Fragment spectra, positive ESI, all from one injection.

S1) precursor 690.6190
95.0851 | 6 C7H11+,
109.1008 | 6 C8H13+,
135.1163 | 10 C10H15+,
147.1161 | 15 C11H15+,
149.1318 | 6 C11H17+,
161.1319 | 14 C12H17+,
175.1478 | 6 C13H19+,
215.1787 | 5 C16H23+,
243.2100 | 5 C18H27+,
369.3511 | 100 C27H45+
-> CE 20:4, C47H76O2, [M+NH4]+; cholesteryl ester by its class-specific fragments. The chain is known only by its carbons and double bonds. It comes off at 2476 s.

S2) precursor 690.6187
95.0852 | 5 C7H11+,
109.1008 | 7 C8H13+,
135.1164 | 10 C10H15+,
147.1163 | 12 C11H15+,
149.1320 | 5 C11H17+,
161.1320 | 13 C12H17+,
175.1477 | 6 C13H19+,
243.2103 | 6 C18H27+,
259.2413 | 5 C19H31+,
369.3513 | 100 C27H45+
-> Lipid: CE 20:4 (C47H76O2, [M+NH4]+). It comes off at 2498 s.

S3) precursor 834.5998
86.0962 | 7 C5H12N+,
124.9994 | 4 C2H6O4P+,
184.0731 | 100 C5H15NO4P+,
185.0766 | 20,
186.0779 | 7,
311.1469 | 1,
383.2568 | 1,
420.9915 | 1,
619.8592 | 1,
661.0052 | 1
-> phosphatidylcholine; PC 40:6; C48H84NO8P; [M+H]+. Sum composition; the individual chains are not resolved. It comes off at 1517 s.

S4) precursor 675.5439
86.0963 | 2,
184.0731 | 100 C5H15NO4P+,
185.0765 | 15,
187.8319 | 1,
250.2231 | 1,
395.9270 | 1
-> SM 32:1;O2, C37H75N2O6P, [M+H]+; sphingomyelin by its class-specific fragments. Sum composition; the individual chains are not resolved. It comes off at 1410 s.

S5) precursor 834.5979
81.0698 | 5 C6H9+,
95.0853 | 9 C7H11+,
109.1011 | 5 C8H13+,
184.0730 | 66 C5H15NO4P+,
225.2208 | 8 C15H29O+,
272.2968 | 4,
523.4716 | 22 C33H63O4+,
545.4535 | 28 C35H61O4+,
570.5471 | 71,
592.5286 | 100 C37H70NO4+
-> Level 3: PC 40:6 | C48H84NO8P | [M+H]+. Sum composition; the individual chains are not resolved. It comes off at 2515 s.

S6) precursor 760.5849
86.0963 | 4,
124.9997 | 2,
184.0733 | 100 C5H15NO4P+,
185.0765 | 25,
186.0776 | 11
-> Level 3: PC 34:1 | C42H82NO8P | [M+H]+. Sum composition; the individual chains are not resolved. It comes off at 1631 s.

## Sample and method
Organism: Homo sapiens
MS platform: Orbitrap Eclipse
Preparation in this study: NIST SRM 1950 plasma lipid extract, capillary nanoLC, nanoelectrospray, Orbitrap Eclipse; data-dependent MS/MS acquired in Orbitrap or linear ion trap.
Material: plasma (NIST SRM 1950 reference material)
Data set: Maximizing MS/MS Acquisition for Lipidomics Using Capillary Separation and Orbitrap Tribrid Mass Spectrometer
